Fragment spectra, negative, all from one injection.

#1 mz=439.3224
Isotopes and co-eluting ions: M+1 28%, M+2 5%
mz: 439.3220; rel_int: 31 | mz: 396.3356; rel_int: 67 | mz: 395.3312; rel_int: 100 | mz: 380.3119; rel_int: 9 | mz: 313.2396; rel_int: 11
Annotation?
Ion C29H43O3-, likely [M-H]- of C29H44O3; structure open. tR 8.4 min.
Assigned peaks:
- m/z 439.3220 C29H43O3- precursor
- m/z 395.3312 C28H43O- (loss of CO2)

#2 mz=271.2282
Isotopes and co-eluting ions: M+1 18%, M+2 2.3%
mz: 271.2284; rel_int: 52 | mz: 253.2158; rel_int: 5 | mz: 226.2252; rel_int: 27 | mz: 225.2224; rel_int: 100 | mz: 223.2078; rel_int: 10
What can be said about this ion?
The ion is C16H31O3-. Likely class: Fatty Acyls. tR 7.9 min.
Assigned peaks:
- m/z 271.2284 C16H31O3- precursor
- m/z 225.2224 C15H29O- (loss of CH2O2)
- m/z 223.2078 C15H27O- (loss of CH4O2)

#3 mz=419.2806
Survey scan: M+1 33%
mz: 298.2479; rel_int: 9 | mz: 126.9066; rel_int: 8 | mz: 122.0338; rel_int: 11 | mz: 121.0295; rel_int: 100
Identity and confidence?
The ion is C25H39O5-. tR 7.9 min.
Assigned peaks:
- m/z 121.0295 C7H5O2-
Candidates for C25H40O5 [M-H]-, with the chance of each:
- 13-benzoyloxy-12-hydroxyoctadecanoic acid, CCCCCC(OC(=O)c1ccccc1)C(O)CCCCCCCCCCC(=O)O 0.14
- 10-benzoyloxy-9-hydroxyoctadecanoic acid, CCCCCCCCC(OC(=O)c1ccccc1)C(O)CCCCCCCC(=O)O 0.09
- 9-benzoyloxy-10-hydroxyoctadecanoic acid, CCCCCCCCC(O)C(CCCCCCCC(=O)O)OC(=O)c1ccccc1 0.05
- not listed 0.72

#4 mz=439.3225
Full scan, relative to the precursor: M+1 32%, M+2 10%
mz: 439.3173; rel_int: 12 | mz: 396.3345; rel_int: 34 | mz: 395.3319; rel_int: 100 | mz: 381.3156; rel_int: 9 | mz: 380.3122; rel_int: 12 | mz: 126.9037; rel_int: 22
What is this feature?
Ion C29H43O3-, likely [M-H]- of C29H44O3; structure open. tR 8.3 min.
Assigned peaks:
- m/z 439.3173 C29H43O3- precursor
- m/z 395.3319 C28H43O- (loss of CO2)
- m/z 381.3156 C27H41O- (loss of C2H2O2)

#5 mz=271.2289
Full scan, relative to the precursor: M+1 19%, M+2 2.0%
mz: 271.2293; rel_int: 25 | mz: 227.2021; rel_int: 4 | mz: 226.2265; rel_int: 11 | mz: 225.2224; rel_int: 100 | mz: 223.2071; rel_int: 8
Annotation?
The ion is C16H31O3-. Likely class: Fatty Acyls. tR 8.1 min.
Assigned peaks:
- m/z 271.2293 C16H31O3- precursor
- m/z 227.2021 C14H27O2- (loss of C2H4O)
- m/z 225.2224 C15H29O- (loss of CH2O2)
- m/z 223.2071 C15H27O- (loss of CH4O2)

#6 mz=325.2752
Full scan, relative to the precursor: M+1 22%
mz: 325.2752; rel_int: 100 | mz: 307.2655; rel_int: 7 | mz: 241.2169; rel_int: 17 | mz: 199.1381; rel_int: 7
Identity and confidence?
The ion is C20H37O3-. tR 8.5 min.
Assigned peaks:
- m/z 325.2752 C20H37O3- precursor
- m/z 307.2655 C20H35O2- (loss of H2O)
- m/z 241.2169 C15H29O2- (loss of C5H8O)

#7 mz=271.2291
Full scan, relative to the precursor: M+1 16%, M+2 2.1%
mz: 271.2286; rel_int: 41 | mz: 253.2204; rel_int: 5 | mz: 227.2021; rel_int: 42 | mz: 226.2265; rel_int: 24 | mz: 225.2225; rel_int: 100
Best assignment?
The ion is C16H31O3-. Likely class: Fatty Acyls. tR 8.0 min.
Assigned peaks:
- m/z 271.2286 C16H31O3- precursor
- m/z 227.2021 C14H27O2- (loss of C2H4O)
- m/z 225.2225 C15H29O- (loss of CH2O2)

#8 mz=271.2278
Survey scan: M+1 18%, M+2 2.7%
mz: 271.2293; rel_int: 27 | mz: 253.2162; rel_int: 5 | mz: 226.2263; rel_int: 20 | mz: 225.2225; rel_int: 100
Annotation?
The ion is C16H31O3-. Likely class: Fatty Acyls. tR 8.1 min.
Assigned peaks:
- m/z 271.2293 C16H31O3- precursor
- m/z 225.2225 C15H29O- (loss of CH2O2)

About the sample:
Species: Asparagopsis taxiformis
MS platform: Bruker timsTOF
Time: Spring
Material: gametophyte thalli
Sampling year: 2022
Sample: temp: 18; month: 4; fractiontype: H'
Title: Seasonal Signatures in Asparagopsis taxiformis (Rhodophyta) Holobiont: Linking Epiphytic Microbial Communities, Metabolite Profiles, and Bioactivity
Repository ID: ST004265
